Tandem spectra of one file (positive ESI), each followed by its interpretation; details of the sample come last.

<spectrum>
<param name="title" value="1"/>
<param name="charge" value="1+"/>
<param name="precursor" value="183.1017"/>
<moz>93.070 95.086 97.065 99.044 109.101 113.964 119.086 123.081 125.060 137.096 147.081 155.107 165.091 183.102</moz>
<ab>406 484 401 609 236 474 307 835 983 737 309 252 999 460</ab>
<label>"C7H9+ loss of C3H6O3" "C7H11+ loss of C3H4O3" "C6H9O+ loss of C4H6O2" "C5H7O2+ loss of C5H8O" "C8H13+ loss of C2H2O3" "" "C9H11+ loss of CH2O2 + H2O" "" "C7H9O2+ loss of C3H6O" "C9H13O+ loss of CH2O2" "C10H11O+ loss of 2 H2O" "C9H15O2+ loss of CO" "C10H13O2+ loss of H2O" "C10H15O3+ (precursor)"</label>
</spectrum>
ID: Composition C10H15O3+; not identified further. Estimated probability 1.00. Retention time: 114 s.

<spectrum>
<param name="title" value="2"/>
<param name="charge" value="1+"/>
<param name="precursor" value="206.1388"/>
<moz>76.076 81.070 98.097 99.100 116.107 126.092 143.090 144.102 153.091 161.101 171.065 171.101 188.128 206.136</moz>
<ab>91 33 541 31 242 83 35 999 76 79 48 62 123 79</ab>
<label>"C3H10NO+" "" "C6H12N+" "" "C6H14NO+ loss of C3H6O3" "C7H12NO+ loss of C2H8O3" "" "C7H14NO2+ loss of C2H6O2" "C9H13O2+ loss of 2 H2O + NH3" "" "" "C9H15O3+ loss of H2O + NH3" "C9H18NO3+ loss of H2O" "C9H20NO4+ (precursor)"</label>
</spectrum>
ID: Composition C9H20NO4+; not identified further. Estimated probability 1.00. Retention time: 116 s.

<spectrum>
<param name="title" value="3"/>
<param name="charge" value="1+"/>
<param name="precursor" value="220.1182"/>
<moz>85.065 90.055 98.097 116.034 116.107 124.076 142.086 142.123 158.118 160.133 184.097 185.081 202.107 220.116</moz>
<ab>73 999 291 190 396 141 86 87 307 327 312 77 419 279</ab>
<label>"C5H9O+" "C3H8NO2+" "" "C4H6NO3+" "" "C7H10NO+ loss of C2H8O4" "C7H12NO2+ loss of C2H6O3" "" "" "" "C9H14NO3+ loss of 2 H2O" "" "C9H16NO4+ loss of H2O" "C9H18NO5+ (precursor)"</label>
</spectrum>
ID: Formula C9H17NO5, ion [M+H]+. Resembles pantothenic acid (CC(C)(CO)C(O)C(=O)NCCC(=O)O) but not peak for peak; possibly an isomer. Retention time: 116 s.

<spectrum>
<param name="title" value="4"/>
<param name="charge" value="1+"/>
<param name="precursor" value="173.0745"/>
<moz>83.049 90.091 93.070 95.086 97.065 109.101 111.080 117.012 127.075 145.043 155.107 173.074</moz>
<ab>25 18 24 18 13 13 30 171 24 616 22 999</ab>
<label>"C5H7O+ loss of C2H6N2S" "" "" "" "" "" "C7H11O+ loss of H2N2S" "C3H5N2OS+ loss of C4H8" "" "C5H9N2OS+ loss of C2H4" "" "C7H13N2OS+ (precursor)"</label>
</spectrum>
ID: Likely formula C7H12N2OS ([M+H]+, ion C7H13N2OS+). Estimated probability 0.92. Retention time: 120 s.

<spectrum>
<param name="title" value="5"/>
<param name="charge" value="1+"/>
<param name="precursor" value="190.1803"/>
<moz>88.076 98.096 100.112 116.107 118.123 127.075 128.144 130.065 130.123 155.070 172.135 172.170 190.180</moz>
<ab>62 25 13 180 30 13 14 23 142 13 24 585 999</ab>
<label>"C4H10NO+" "C6H12N+ loss of C4H12O2" "" "C6H14NO+ loss of C4H10O" "C6H16NO+ loss of C4H8O" "" "" "" "C7H16NO+ loss of C3H8O" "" "" "C10H22NO+ loss of H2O" "C10H24NO2+ (precursor)"</label>
</spectrum>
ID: Composition C10H24NO2+; not identified further. Estimated probability 1.00. Retention time: 122 s.

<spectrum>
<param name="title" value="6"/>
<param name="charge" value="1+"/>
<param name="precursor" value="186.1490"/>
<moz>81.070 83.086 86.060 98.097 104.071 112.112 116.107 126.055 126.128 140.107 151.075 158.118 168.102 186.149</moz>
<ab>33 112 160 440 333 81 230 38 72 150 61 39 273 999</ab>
<label>"C6H9+" "C6H11+" "C4H8NO+" "C6H12N+ loss of C4H8O2" "C4H10NO2+ loss of C6H10" "C7H14N+ loss of C3H6O2" "C6H14NO+ loss of C4H6O" "" "C8H16N+ loss of C2H4O2" "C8H14NO+ loss of C2H6O" "" "C8H16NO2+ loss of C2H4" "" "C10H20NO2+ (precursor)"</label>
</spectrum>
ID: Likely formula C10H19NO2 ([M+H]+, ion C10H20NO2+). Estimated probability 0.91. Retention time: 123 s.

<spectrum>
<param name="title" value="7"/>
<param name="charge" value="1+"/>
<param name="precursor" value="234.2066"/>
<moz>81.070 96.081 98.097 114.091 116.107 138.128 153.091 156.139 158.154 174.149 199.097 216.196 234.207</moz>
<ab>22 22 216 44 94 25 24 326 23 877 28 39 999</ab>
<label>"" "" "C6H12N+" "C6H12NO+" "C6H14NO+" "" "" "C9H18NO+ loss of C3H10O2" "" "C9H20NO2+ loss of C3H8O" "" "C12H26NO2+ loss of H2O" "C12H28NO3+ (precursor)"</label>
</spectrum>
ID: Composition C12H28NO3+; not identified further. Estimated probability 1.00. Retention time: 124 s.

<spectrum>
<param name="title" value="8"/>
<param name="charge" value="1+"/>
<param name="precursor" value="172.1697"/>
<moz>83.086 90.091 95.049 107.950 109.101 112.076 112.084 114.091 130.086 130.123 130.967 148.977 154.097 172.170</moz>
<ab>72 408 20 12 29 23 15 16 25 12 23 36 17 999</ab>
<label>"C6H11+ loss of C4H11NO" "C4H12NO+ loss of C6H10" "" "" "C8H13+ loss of C2H9NO" "" "" "" "" "" "" "" "" "C10H22NO+ (precursor)"</label>
</spectrum>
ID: Likely formula C10H21NO ([M+H]+, ion C10H22NO+). Estimated probability 0.97. Retention time: 124 s.

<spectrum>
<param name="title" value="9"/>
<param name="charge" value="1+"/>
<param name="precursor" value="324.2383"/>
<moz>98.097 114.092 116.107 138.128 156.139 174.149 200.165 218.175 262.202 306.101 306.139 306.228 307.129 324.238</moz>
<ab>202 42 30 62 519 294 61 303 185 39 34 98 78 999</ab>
<label>"C6H12N+" "C6H12NO+" "C6H14NO+" "C9H16N+" "C9H18NO+" "C9H20NO2+" "" "C11H24NO3+" "C13H28NO4+ loss of C2H6O2" "" "" "C15H32NO5+ loss of H2O" "" "C15H34NO6+ (precursor)"</label>
</spectrum>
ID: Composition C15H34NO6+; not identified further. Estimated probability 0.95. Retention time: 124 s.

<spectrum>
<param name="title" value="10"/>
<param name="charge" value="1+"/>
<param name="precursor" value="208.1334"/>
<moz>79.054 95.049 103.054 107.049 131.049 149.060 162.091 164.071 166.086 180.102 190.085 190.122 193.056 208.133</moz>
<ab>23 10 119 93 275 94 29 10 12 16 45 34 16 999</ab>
<label>"C6H7+" "" "C8H7+" "C7H7O+" "C9H7O+ loss of C3H11NO" "C9H9O2+ loss of C3H9N" "C10H12NO+ loss of C2H6O" "" "C9H12NO2+ loss of C3H6" "C10H14NO2+ loss of C2H4" "" "" "" "C12H18NO2+ (precursor)"</label>
</spectrum>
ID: Composition C12H18NO2+; not identified further. Estimated probability 1.00. Retention time: 126 s.

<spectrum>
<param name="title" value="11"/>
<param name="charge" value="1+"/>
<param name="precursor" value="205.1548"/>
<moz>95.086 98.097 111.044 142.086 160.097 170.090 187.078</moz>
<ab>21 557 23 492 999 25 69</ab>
<label>"" "C6H12N+" "" "C7H12NO2+ loss of C2H9NO" "C7H14NO3+ loss of C2H7N" "" ""</label>
</spectrum>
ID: Composition C9H21N2O3+; not identified further. Estimated probability 1.00. Retention time: 126 s.

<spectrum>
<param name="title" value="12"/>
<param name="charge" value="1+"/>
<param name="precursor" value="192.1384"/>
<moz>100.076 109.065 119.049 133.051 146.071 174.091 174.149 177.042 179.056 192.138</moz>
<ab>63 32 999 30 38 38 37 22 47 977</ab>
<label>"C5H10NO+ loss of C7H8" "" "C8H7O+ loss of C4H11N" "" "" "" "" "" "" "C12H18NO+ (precursor)"</label>
</spectrum>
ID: Composition C12H18NO+; not identified further. Class: Benzene and substituted derivatives. Estimated probability 1.00. Retention time: 129 s.

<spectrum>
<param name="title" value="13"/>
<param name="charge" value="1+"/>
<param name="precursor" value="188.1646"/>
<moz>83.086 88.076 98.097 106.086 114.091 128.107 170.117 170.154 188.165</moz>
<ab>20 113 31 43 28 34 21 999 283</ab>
<label>"" "C4H10NO+" "" "C4H12NO2+ loss of C6H10" "" "" "" "C10H20NO+ loss of H2O" "C10H22NO2+ (precursor)"</label>
</spectrum>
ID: Likely formula C10H21NO2 ([M+H]+, ion C10H22NO2+). Estimated probability 0.86. Retention time: 130 s.

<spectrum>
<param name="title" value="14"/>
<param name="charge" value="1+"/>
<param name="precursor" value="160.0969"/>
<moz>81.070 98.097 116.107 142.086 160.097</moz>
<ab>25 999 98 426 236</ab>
<label>"" "C6H12N+ loss of CH2O3" "C6H14NO+ loss of CO2" "C7H12NO2+ loss of H2O" "C7H14NO3+ (precursor)"</label>
</spectrum>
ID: Likely formula C7H13NO3 ([M+H]+, ion C7H14NO3+). Estimated probability 0.93. Retention time: 131 s.
Ranked candidates for C7H13NO3 [M+H]+: 0.10 7-amino-3-oxoheptanoic acid, NCCCCC(=O)CC(=O)O; 0.90 something else

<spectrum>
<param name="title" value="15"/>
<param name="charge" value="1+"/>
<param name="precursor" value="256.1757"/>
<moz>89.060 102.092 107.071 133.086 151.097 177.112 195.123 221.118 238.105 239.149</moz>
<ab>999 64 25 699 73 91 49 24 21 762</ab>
<label>"C4H9O2+ (piece *CCOCCO)" "" "" "C6H13O3+ (piece *CCOCCOCCO)" "C6H15O4+ (piece *OCCOCCOCCO)" "C8H17O4+ (piece *CCOCCOCCOCCO)" "C8H19O5+ (piece *OCCOCCOCCOCCO)" "" "" "C10H23O6+ loss of NH3"</label>
</spectrum>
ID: Best structure, with high confidence: pentaethylene glycol, OCCOCCOCCOCCOCCO (C10H22O6, [M+NH4]+). Estimated probability 0.91. Retention time: 133 s.
Ranked candidates for C10H22O6 [M+NH4]+: 0.91 pentaethylene glycol, OCCOCCOCCOCCOCCO; 0.09 something else

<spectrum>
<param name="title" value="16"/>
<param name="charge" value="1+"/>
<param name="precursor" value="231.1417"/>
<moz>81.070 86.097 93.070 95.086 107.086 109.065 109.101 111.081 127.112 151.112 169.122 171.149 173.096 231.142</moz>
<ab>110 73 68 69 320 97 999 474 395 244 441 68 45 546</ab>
<label>"C6H9+" "" "C7H9+" "C7H11+" "C8H11+" "C7H9O+" "C8H13+" "C7H11O+" "C8H15O+" "C10H15O+ loss of C2H8OS" "C10H17O2+ loss of C2H6S" "" "" "C12H23O2S+ (precursor)"</label>
</spectrum>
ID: Composition C12H23O2S+; not identified further. Estimated probability 0.99. Retention time: 137 s.

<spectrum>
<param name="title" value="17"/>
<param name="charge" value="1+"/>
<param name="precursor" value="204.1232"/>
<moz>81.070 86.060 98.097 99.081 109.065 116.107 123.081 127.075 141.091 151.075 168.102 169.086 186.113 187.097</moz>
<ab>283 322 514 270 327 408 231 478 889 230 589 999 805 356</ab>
<label>"C6H9+" "C4H8NO+" "C6H12N+" "C6H11O+" "C7H9O+ loss of C2H9NO3" "C6H14NO+ loss of C3H4O3" "" "C7H11O2+ loss of C2H7NO2" "C8H13O2+ loss of CH5NO2" "C9H11O2+ loss of 2 H2O + NH3" "C9H14NO2+ loss of 2 H2O" "C9H13O3+ loss of H2O + NH3" "C9H16NO3+ loss of H2O" "C9H15O4+ loss of NH3"</label>
</spectrum>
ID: Composition C9H18NO4+; not identified further. Estimated probability 0.99. Retention time: 138 s.

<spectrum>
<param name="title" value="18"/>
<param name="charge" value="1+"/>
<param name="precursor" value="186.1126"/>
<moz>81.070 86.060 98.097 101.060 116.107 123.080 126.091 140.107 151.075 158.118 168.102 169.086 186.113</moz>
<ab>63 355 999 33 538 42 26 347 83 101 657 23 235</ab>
<label>"C6H9+" "C4H8NO+" "C6H12N+ loss of C3H4O3" "" "C6H14NO+ loss of C3H2O2" "" "" "C8H14NO+ loss of CH2O2" "C9H11O2+ loss of H2O + NH3" "C8H16NO2+ loss of CO" "C9H14NO2+ loss of H2O" "" "C9H16NO3+ (precursor)"</label>
</spectrum>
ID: Composition C9H16NO3+; not identified further. Estimated probability 0.99. Retention time: 138 s.

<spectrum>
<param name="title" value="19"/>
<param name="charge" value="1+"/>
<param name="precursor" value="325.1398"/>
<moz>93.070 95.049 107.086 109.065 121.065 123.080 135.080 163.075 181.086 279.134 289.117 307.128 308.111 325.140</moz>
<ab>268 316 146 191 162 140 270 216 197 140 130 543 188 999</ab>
<label>"C7H9+" "C6H7O+" "C8H11+" "C7H9O+" "C8H9O+" "" "C9H11O+" "C10H11O2+" "C10H13O3+" "C14H19N2O4+ loss of CH2O2" "" "C15H19N2O5+ loss of H2O" "" "C15H21N2O6+ (precursor)"</label>
</spectrum>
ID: Composition C15H21N2O6+; not identified further. Estimated probability 0.99. Retention time: 139 s.

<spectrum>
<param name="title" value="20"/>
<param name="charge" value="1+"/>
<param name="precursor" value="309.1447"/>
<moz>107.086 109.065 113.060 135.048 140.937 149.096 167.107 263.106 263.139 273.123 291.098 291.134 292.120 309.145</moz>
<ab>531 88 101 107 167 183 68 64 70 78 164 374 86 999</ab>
<label>"C8H11+" "C7H9O+" "C6H9O2+" "" "" "C10H13O+" "C10H15O2+" "" "C14H19N2O3+ loss of CH2O2" "C15H17N2O3+ loss of 2 H2O" "" "C15H19N2O4+ loss of H2O" "" "C15H21N2O5+ (precursor)"</label>
</spectrum>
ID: Likely formula C15H20N2O5 ([M+H]+, ion C15H21N2O5+). Estimated probability 0.74. Retention time: 143 s.

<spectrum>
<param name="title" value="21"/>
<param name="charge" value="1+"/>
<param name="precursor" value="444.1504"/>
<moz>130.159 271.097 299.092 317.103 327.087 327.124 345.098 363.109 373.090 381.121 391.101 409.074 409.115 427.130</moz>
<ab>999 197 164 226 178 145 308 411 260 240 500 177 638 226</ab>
<label>"" "C16H15O4+" "C17H15O5+" "C17H17O6+" "C18H15O6+" "" "C18H17O7+ loss of CH9NO4" "C18H19O8+ loss of CH7NO3" "" "" "C19H19O9+ loss of 2 H2O + NH3" "" "" ""</label>
</spectrum>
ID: Composition C19H26NO11+; not identified further. Estimated probability 1.00. Retention time: 145 s.

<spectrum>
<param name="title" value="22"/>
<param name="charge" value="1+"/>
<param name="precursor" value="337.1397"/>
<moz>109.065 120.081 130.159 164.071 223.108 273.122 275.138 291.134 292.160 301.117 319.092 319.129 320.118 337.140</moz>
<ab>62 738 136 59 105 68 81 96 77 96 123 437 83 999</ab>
<label>"C7H9O+" "C8H10N+" "" "C9H10NO2+" "C11H15N2O3+" "" "C15H19N2O3+ loss of CH2O3" "C15H19N2O4+ loss of CH2O2" "" "" "" "C16H19N2O5+ loss of H2O" "" "C16H21N2O6+ (precursor)"</label>
</spectrum>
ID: Composition C16H21N2O6+; not identified further. Estimated probability 0.98. Retention time: 145 s.

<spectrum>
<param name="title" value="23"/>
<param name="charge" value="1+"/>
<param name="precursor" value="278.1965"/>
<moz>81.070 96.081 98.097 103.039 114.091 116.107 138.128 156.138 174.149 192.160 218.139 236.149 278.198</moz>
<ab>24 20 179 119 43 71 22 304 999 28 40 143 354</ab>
<label>"" "" "C6H12N+" "C4H7O3+" "C6H12NO+" "C6H14NO+" "" "C9H18NO+" "C9H20NO2+" "" "" "C10H22NO5+ loss of C3H6" "C13H28NO5+ (precursor)"</label>
</spectrum>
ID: Composition C13H28NO5+; not identified further. Class: Carboxylic acids and derivatives. Estimated probability 0.97. Retention time: 146 s.

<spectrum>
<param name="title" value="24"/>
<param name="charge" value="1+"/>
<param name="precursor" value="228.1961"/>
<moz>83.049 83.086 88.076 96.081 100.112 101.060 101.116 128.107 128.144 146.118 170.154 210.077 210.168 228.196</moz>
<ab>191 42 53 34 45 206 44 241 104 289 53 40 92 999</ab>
<label>"C5H7O+" "C6H11+" "C4H10NO+" "C6H10N+" "C6H14N+" "C5H9O2+" "" "C7H14NO+" "C8H18N+" "C7H16NO2+ loss of C6H10" "C10H20NO+ loss of C3H6O" "" "" "C13H26NO2+ (precursor)"</label>
</spectrum>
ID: Composition C13H26NO2+; not identified further. Estimated probability 0.91. Retention time: 146 s.

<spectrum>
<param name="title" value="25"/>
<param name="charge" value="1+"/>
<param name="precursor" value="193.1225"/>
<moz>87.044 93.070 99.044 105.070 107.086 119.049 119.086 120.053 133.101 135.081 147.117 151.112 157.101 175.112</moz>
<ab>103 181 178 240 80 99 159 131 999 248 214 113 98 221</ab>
<label>"C4H7O2+" "C7H9+" "C5H7O2+ loss of C7H10" "C8H9+ loss of C4H8O2" "C8H11+ loss of C4H6O2" "C8H7O+ loss of C4H10O" "C9H11+ loss of C3H6O2" "" "C10H13+ loss of C2H4O2" "C9H11O+ loss of C3H6O" "C11H15+ loss of CH2O2" "C10H15O+ loss of C2H2O" "C12H13+ loss of 2 H2O" "C12H15O+ loss of H2O"</label>
</spectrum>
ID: Composition C12H17O2+; not identified further. Estimated probability 1.00. Retention time: 150 s.

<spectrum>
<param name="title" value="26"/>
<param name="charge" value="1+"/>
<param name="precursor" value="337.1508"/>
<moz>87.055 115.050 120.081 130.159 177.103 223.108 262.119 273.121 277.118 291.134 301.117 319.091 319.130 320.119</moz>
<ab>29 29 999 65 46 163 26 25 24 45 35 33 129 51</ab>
<label>"" "" "C8H10N+" "" "C10H13N2O+" "C11H15N2O3+" "" "" "" "" "" "" "" ""</label>
</spectrum>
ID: Likely formula C15H20N4O5 ([M+H]+, ion C15H21N4O5+). Class: Polypeptides. Estimated probability 0.96. Retention time: 151 s.
Ranked candidates for C15H20N4O5 [M+H]+: 0.22 NCC(=O)NCC(=O)NCC(=O)NC(Cc1ccccc1)C(=O)O (in silico); 0.78 something else

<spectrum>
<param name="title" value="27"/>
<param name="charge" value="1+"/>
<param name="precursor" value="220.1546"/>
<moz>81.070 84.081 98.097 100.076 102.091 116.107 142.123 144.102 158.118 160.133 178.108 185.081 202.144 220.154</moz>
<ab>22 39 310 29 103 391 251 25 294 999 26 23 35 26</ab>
<label>"" "" "C6H12N+" "" "C5H12NO+" "C6H14NO+" "C8H16NO+ loss of C2H6O3" "" "C8H16NO2+ loss of C2H6O2" "C8H18NO2+ loss of C2H4O2" "" "" "" "C10H22NO4+ (precursor)"</label>
</spectrum>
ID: Composition C10H22NO4+; not identified further. Estimated probability 1.00. Retention time: 152 s.

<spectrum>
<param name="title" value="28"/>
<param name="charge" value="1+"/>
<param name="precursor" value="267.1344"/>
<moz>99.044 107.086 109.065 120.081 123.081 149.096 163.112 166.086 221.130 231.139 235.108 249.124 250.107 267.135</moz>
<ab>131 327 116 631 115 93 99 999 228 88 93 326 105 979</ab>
<label>"C5H7O2+" "C8H11+" "C7H9O+" "C8H10N+" "" "C10H13O+" "C11H15O+" "C9H12NO2+" "" "" "C12H15N2O3+ loss of CH4O" "C13H17N2O3+ loss of H2O" "C13H16NO4+ loss of NH3" "C13H19N2O4+ (precursor)"</label>
</spectrum>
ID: Likely formula C13H18N2O4 ([M+H]+, ion C13H19N2O4+). Estimated probability 0.87. Retention time: 153 s.

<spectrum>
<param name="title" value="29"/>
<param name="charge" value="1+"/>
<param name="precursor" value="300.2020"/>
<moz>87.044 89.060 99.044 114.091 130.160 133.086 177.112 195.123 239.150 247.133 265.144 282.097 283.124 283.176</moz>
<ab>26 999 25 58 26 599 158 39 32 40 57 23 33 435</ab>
<label>"" "C4H9O2+ (piece *CCOCCO)" "" "" "" "C6H13O3+ (piece *CCOCCOCCO)" "" "" "" "" "" "" "" "C12H27O7+ loss of NH3"</label>
</spectrum>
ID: Best structure, with high confidence: Hexaethylene glycol, OCCOCCOCCOCCOCCOCCO (C12H26O7, [M+NH4]+). Estimated probability 0.93. Retention time: 154 s.
Ranked candidates for C12H26O7 [M+NH4]+: 0.93 Hexaethylene glycol, OCCOCCOCCOCCOCCOCCO; 0.07 something else

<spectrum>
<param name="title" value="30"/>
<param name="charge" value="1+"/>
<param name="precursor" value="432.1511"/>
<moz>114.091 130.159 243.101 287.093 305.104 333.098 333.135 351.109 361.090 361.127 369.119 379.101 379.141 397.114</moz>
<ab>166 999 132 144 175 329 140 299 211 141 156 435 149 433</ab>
<label>"" "" "" "C16H15O5+" "" "C17H17O7+ loss of CH9NO4" "" "C17H19O8+ loss of CH7NO3" "" "" "C17H21O9+ loss of CH5NO2" "" "" "C18H21O10+ loss of H2O + NH3"</label>
</spectrum>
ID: Composition C18H26NO11+; not identified further. Estimated probability 0.95. Retention time: 157 s.

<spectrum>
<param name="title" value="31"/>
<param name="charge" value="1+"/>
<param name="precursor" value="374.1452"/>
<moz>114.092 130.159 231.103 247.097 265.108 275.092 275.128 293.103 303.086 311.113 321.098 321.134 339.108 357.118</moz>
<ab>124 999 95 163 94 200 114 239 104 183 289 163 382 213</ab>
<label>"" "" "C14H15O3+" "C14H15O4+" "C14H17O5+" "C15H15O5+ loss of CH9NO4" "" "C15H17O6+ loss of CH7NO3" "C16H15O6+ loss of H9NO3" "C15H19O7+ loss of CH5NO2" "C16H17O7+ loss of 2 H2O + NH3" "" "C16H19O8+ loss of H2O + NH3" "C16H21O9+ loss of NH3"</label>
</spectrum>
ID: Composition C16H24NO9+; not identified further. Estimated probability 1.00. Retention time: 159 s.

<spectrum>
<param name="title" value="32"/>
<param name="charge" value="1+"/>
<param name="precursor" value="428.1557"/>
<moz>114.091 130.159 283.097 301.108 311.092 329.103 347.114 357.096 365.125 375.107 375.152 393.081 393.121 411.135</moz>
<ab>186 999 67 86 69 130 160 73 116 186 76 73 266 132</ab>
<label>"" "" "C17H15O4+" "C17H17O5+" "C18H15O5+" "C18H17O6+ loss of CH9NO4" "C18H19O7+ loss of CH7NO3" "C19H17O7+ loss of H9NO3" "" "C19H19O8+ loss of 2 H2O + NH3" "" "" "" ""</label>
</spectrum>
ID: Composition C19H26NO10+; not identified further. Estimated probability 1.00. Retention time: 159 s.

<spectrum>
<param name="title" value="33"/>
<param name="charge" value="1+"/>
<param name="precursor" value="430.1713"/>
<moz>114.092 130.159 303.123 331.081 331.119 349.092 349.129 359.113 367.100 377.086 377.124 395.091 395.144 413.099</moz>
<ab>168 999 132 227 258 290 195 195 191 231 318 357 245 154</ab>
<label>"" "" "C17H19O5+" "C17H15O7+ loss of C2H13NO3" "C18H19O6+ loss of CH9NO4" "C17H17O8+ loss of C2H11NO2" "C18H21O7+ loss of CH7NO3" "C19H19O7+ loss of H9NO3" "" "" "C19H21O8+ loss of 2 H2O + NH3" "" "" ""</label>
</spectrum>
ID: Composition C19H28NO10+; not identified further. Estimated probability 0.99. Retention time: 165 s.

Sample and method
Source given for the study: environmental samples
MS platform: Q Exactive
Study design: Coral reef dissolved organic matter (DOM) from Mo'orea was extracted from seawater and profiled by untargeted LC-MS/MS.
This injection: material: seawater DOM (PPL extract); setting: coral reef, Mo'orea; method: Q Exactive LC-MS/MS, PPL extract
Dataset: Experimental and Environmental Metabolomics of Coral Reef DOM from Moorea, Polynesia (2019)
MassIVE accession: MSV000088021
